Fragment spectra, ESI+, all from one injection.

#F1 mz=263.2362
81.070 / 17 C6H9+; 107.086 / 17 C8H11+; 109.098 / 10; 123.116 / 21 C9H15+; 133.098 / 9; 165.164 / 11 C12H21+ (loss of C6H10O); 181.127 / 9; 245.226 / 23 C18H29+ (loss of H2O);
246.226 / 10; 263.233 / 100 C18H31O+ (precursor)
Result: The ion is C18H31O+. It comes off at 363 s.

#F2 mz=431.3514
151.074 / 100 C9H11O2+; 152.077 / 9; 165.091 / 4 C10H13O2+; 177.090 / 7 C11H13O2+; 191.105 / 49 C12H15O2+; 192.109 / 6; 205.122 / 14 C13H17O2+; 413.341 / 5 C28H45O2+ (loss of H2O);
431.352 / 23 C28H47O3+ (precursor)
Result: Ion formula probably C28H47O3+. Class: Prenol lipids. It comes off at 383 s.

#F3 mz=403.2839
151.074 / 52 C9H11O2+; 152.075 / 9; 162.067 / 12; 177.090 / 100 C11H13O2+; 191.105 / 61 C12H15O2+; 192.108 / 10; 205.121 / 61 C13H17O2+; 385.275 / 19 C25H37O3+ (loss of H2O);
401.287 / 22; 403.283 / 99 C25H39O4+ (precursor)
Result: The ion is C25H39O4+. Class: Prenol lipids. It comes off at 349 s.

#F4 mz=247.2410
81.070 / 6 C6H9+; 95.085 / 11 C7H11+; 109.101 / 8 C8H13+; 121.100 / 21 C9H13+; 124.086 / 10; 135.116 / 19 C10H15+; 149.132 / 7 C11H17+ (loss of C7H14); 163.146 / 11 C12H19+ (loss of C6H12);
165.161 / 6; 247.242 / 100 C18H31+ (precursor)
Result: The ion is C18H31+. It comes off at 386 s.

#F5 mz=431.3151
157.100 / 16 C12H13+; 159.115 / 12 C12H15+; 253.194 / 41 C19H25+; 271.204 / 96 C19H27O+; 272.208 / 16; 355.261 / 11 C24H35O2+ (loss of C3H8O2); 413.303 / 59 C27H41O3+ (loss of H2O); 414.309 / 14;
429.300 / 17; 431.314 / 100 C27H43O4+ (precursor)
Result: The ion is C27H43O4+. Class: Steroids and steroid derivatives. It comes off at 361 s.

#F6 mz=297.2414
81.069 / 25 C6H9+; 95.086 / 17 C7H11+; 99.080 / 14 C6H11O+; 121.099 / 14; 139.110 / 12 C9H15O+; 251.235 / 12 C17H31O+ (loss of CH2O2); 279.231 / 100 C18H31O2+ (loss of H2O); 280.235 / 22;
282.279 / 21; 297.245 / 20
Result: The ion is C18H33O3+. It comes off at 379 s.

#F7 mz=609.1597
133.085 / 11 C6H13O3+; 163.039 / 49 C9H7O3+; 193.050 / 14; 207.064 / 100 C11H11O4+; 208.065 / 14; 237.074 / 49 C12H13O5+; 399.108 / 40; 400.111 / 11;
429.112 / 33; 591.154 / 15
Result: Ion C31H29O13+, likely [M+H]+ of C31H28O13; structure open. It comes off at 340 s.

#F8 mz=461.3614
95.085 / 13 C7H11+; 151.114 / 12; 165.091 / 98 C10H13O2+; 177.091 / 13 C11H13O2+; 205.121 / 20 C13H17O2+; 245.156 / 12; 265.218 / 11; 425.341 / 100 C29H45O2+ (loss of 2 H2O);
426.344 / 28; 459.324 / 12
Result: The ion is C29H49O4+. It comes off at 358 s.

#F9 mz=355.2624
121.100 / 15 C9H13+; 147.116 / 23 C11H15+; 161.134 / 19; 187.148 / 15 C14H19+; 189.161 / 15; 215.180 / 34 C16H23+; 309.259 / 52 C23H33+ (loss of CH2O2); 319.242 / 15 C24H31+ (loss of 2 H2O);
337.250 / 19 C24H33O+ (loss of H2O); 355.261 / 100 C24H35O2+ (precursor)
Result: The ion is C24H35O2+. May be an in-source fragment. It comes off at 392 s.

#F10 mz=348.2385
95.084 / 34 C7H11+; 109.099 / 26 C8H13+; 151.148 / 78 C11H19+; 152.149 / 12; 191.181 / 12; 209.191 / 7; 211.170 / 25 C13H23O2+; 269.212 / 8 C16H29O3+ (loss of CH5NO3);
271.189 / 100 C15H27O4+ (loss of C2H7NO2); 272.192 / 7
Result: Ion C17H34NO6+, likely [M+NH4]+ of C17H30O6; structure open. It comes off at 345 s.
Ranked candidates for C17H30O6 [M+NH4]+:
(3,7-diacetyloxy-2,8-dimethylnonan-5-yl) acetate, CC(=O)OC(CC(OC(C)=O)C(C)C)CC(OC(C)=O)C(C)C (0.13)
CCCCCCCCC(OC(C)=O)C(COC(C)=O)OC(C)=O (in silico) (0.11)
not listed (0.76)

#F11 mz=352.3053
85.100 / 6 C6H13+; 89.059 / 28; 133.086 / 21; 151.096 / 8 C6H15O4+; 177.109 / 6; 195.121 / 100 C8H19O5+; 196.126 / 9; 335.277 / 51 C18H39O5+ (loss of NH3);
336.280 / 10
Result: Ion C18H42NO5+, likely [M+NH4]+ of C18H38O5; structure open. It comes off at 350 s.
Ranked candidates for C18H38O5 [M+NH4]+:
2-[2-[2-(2-decoxyethoxy)ethoxy]ethoxy]ethanol, CCCCCCCCCCOCCOCCOCCOCCO (0.49)
2-[2-[2-[2-(2-methylnonoxy)ethoxy]ethoxy]ethoxy]ethanol, CCCCCCCC(C)COCCOCCOCCOCCO (0.06)
2-[2-[2-[2-(8-methylnonoxy)ethoxy]ethoxy]ethoxy]ethanol, CC(C)CCCCCCCOCCOCCOCCOCCO (0.06)
2-[2-[2-[2-(2-propylheptoxy)ethoxy]ethoxy]ethoxy]ethanol, CCCCCC(CCC)COCCOCCOCCOCCO (0.04)
not listed (0.35)

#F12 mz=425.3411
81.071 / 6; 95.086 / 7 C7H11+; 109.099 / 14 C8H13+; 123.116 / 9 C9H15+; 163.108 / 8; 165.089 / 100 C10H13O2+; 166.091 / 11; 205.118 / 7;
231.137 / 6 C15H19O2+; 425.340 / 34 C29H45O2+ (precursor)
Result: The ion is C29H45O2+. Class: Prenol lipids. May be an in-source fragment. It comes off at 359 s.

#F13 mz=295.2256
95.085 / 9 C7H11+; 99.080 / 24 C6H11O+; 121.100 / 10 C9H13+; 135.115 / 18 C10H15+; 161.133 / 9 C12H17+; 179.142 / 100 C12H19O+; 180.146 / 12; 235.170 / 9 C15H23O2+ (loss of C3H8O);
277.215 / 99 C18H29O2+ (loss of H2O); 278.218 / 23
Result: Lipid FA 18:3;O (C18H30O3, [M+H]+), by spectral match. Class: fatty acid. It comes off at 360 s.

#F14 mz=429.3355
95.085 / 20 C7H11+; 131.083 / 20; 145.060 / 19; 151.074 / 84 C9H11O2+; 177.089 / 69 C11H13O2+; 191.104 / 100 C12H15O2+; 205.122 / 89 C13H17O2+; 206.123 / 16;
326.273 / 30; 429.336 / 95
Result: The ion is C28H45O3+. It comes off at 354 s.

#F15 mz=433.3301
147.117 / 7 C11H15+; 151.075 / 17 C9H11O2+; 161.131 / 15 C12H17+; 173.132 / 9 C13H17+; 255.210 / 73 C19H27+; 256.212 / 18; 273.220 / 61 C19H29O+; 274.224 / 10;
415.319 / 43 C27H43O3+ (loss of H2O); 433.332 / 100 C27H45O4+ (precursor)
Result: The ion is C27H45O4+. It comes off at 380 s.

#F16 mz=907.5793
282.280 / 5 C18H36NO+; 313.274 / 44; 314.277 / 9; 393.240 / 3; 436.280 / 8; 454.292 / 100; 455.297 / 23; 907.581 / 9 C42H89N2O14P2+ (precursor)
Result: The ion is C42H89N2O14P2+. Class: Glycerophospholipids. It comes off at 348 s.

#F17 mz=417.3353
137.059 / 97 C8H9O2+; 138.062 / 8; 163.074 / 6 C10H11O2+; 165.089 / 9 C10H13O2+; 177.091 / 9 C11H13O2+; 191.105 / 5 C12H15O2+; 203.105 / 5 C13H15O2+; 207.100 / 13 C12H15O3+;
399.289 / 7; 417.335 / 100 C27H45O3+ (precursor)
Result: The ion is C27H45O3+. It comes off at 388 s.

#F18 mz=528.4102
89.059 / 32 C4H9O2+; 133.085 / 30 C6H13O3+; 177.111 / 15 C8H17O4+; 371.226 / 18 C16H35O9+; 465.247 / 8; 511.384 / 63 C26H55O9+ (loss of NH3); 512.385 / 16; 525.267 / 47;
526.272 / 21; 528.411 / 100 C26H58NO9+ (precursor)
Result: Ion C26H58NO9+, likely [M+NH4]+ of C26H54O9; structure open. Class: Organooxygen compounds. It comes off at 352 s.
Ranked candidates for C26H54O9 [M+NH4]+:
CCCCCCCCCCOCCOCCOCCOCCOCCOCCOCCOCCO (0.45)
CC(C)CCCCCCCOCCOCCOCCOCCOCCOCCOCCOCCO (0.05)
CCCCCC(CCC)COCCOCCOCCOCCOCCOCCOCCOCCO (0.04)
not listed (0.46)

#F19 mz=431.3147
151.075 / 38 C9H11O2+; 161.131 / 19 C12H17+; 165.090 / 10 C10H13O2+; 253.192 / 35 C19H25+; 271.206 / 100 C19H27O+; 272.209 / 16; 413.305 / 39 C27H41O3+ (loss of H2O); 414.305 / 19;
429.321 / 28; 431.316 / 91 C27H43O4+ (precursor)
Result: Ion C27H43O4+, likely [M+H]+ of C27H42O4; structure open. Class: Steroids and steroid derivatives. It comes off at 388 s.

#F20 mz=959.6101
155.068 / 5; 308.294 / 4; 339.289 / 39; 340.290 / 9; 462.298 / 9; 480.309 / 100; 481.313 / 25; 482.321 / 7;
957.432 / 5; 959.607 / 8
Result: The ion is C46H93N2O14P2+. It comes off at 356 s.

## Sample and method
Source: Homo sapiens
Acquired on: maXis
Study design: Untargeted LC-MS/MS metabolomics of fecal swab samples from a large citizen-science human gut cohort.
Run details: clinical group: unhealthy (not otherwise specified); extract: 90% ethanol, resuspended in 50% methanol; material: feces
Project: AmericanGut3K dataset
